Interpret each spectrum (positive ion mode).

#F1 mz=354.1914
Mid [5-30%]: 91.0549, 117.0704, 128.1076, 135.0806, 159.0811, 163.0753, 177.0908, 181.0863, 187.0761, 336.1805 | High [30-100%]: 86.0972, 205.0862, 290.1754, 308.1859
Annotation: Likely formula C18H27NO6 ([M+H]+, ion C18H28NO6+). Class: Carboxylic acids and derivatives. Collision energy 27.5.
Peak formulas, by exact mass: 86.0972 = C5H12N+; 91.0549 = C7H7+; 117.0704 = C9H9+; 128.1076 = C7H14NO+; 135.0806 = C9H11O+; 159.0811 = C11H11O+; 163.0753 = C10H11O2+; 177.0908 = C11H13O2+; 181.0863 = C10H13O3+; 187.0761 = C12H11O2+; 205.0862 = C12H13O3+; 290.1754 = C17H24NO3+ (CH2O2 + H2O lost); 308.1859 = C17H26NO4+ (CH2O2 lost); 336.1805 = C18H26NO5+ (H2O lost)
Structure candidates for C18H27NO6 [M+H]+, most likely first: 0.47 CCC(C)C(NC(=O)CC1CCC(=O)C1CC=CCC(=O)O)C(=O)O; 0.53 something else

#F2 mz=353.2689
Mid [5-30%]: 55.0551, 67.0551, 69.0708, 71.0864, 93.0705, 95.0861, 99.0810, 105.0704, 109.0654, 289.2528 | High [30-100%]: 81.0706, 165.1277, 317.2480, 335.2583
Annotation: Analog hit: FA 18:2;O3 | [M+H-H2O]+ | delta +42.0470 | +C3H6. That gives C21H37O4+. Most simply C3H6 more (longer chain), position undetermined. The formula is firmer than the structure. Collision energy 27.5.
Peak formulas, by exact mass: 55.0551 = C4H7+; 67.0551 = C5H7+; 69.0708 = C5H9+; 81.0706 = C6H9+; 93.0705 = C7H9+; 95.0861 = C7H11+; 105.0704 = C8H9+; 109.0654 = C7H9O+; 165.1277 = C11H17O+; 317.2480 = C21H33O2+ (2 H2O lost); 335.2583 = C21H35O3+ (H2O lost)

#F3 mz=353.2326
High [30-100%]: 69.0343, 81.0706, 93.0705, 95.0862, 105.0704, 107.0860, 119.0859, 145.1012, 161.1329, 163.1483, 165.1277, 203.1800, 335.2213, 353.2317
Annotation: The ion is C20H33O5+. Collision energy 27.5.
Peak formulas, by exact mass: 69.0343 = C4H5O+; 81.0706 = C6H9+; 93.0705 = C7H9+; 95.0862 = C7H11+; 105.0704 = C8H9+; 107.0860 = C8H11+; 119.0859 = C9H11+; 145.1012 = C11H13+; 161.1329 = C12H17+; 163.1483 = C12H19+; 165.1277 = C11H17O+; 203.1800 = C15H23+; 353.2317 = C20H33O5+ (precursor)

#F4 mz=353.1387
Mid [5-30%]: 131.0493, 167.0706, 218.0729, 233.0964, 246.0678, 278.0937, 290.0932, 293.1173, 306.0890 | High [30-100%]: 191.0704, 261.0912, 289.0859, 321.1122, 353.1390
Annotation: The ion is C21H21O5+. Collision energy 27.5.
Peak formulas, by exact mass: 131.0493 = C9H7O+; 167.0706 = C9H11O3+; 191.0704 = C11H11O3+; 218.0729 = C16H10O+•; 233.0964 = C17H13O+; 246.0678 = C17H10O2+•; 261.0912 = C18H13O2+ (C3H8O3 lost); 278.0937 = C18H14O3+•; 289.0859 = C19H13O3+ (C2H8O2 lost); 293.1173 = C19H17O3+ (C2H4O2 lost); 306.0890 = C19H14O4+•; 321.1122 = C20H17O4+ (CH4O lost); 353.1390 = C21H21O5+ (precursor)

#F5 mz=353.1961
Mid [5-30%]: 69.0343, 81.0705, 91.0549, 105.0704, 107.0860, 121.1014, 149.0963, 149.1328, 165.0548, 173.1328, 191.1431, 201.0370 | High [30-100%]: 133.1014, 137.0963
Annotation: Formula only (level 4): ion C19H29O6+; adduct uncertain. Collision energy 27.5.
Peak formulas, by exact mass: 69.0343 = C4H5O+; 81.0705 = C6H9+; 91.0549 = C7H7+; 105.0704 = C8H9+; 107.0860 = C8H11+; 121.1014 = C9H13+; 133.1014 = C10H13+; 137.0963 = C9H13O+; 149.0963 = C10H13O+; 149.1328 = C11H17+; 165.0548 = C9H9O3+; 173.1328 = C13H17+; 191.1431 = C13H19O+

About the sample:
Species named by the depositors: Osmanthus fragrans
Instrument: Q Exactive
Study: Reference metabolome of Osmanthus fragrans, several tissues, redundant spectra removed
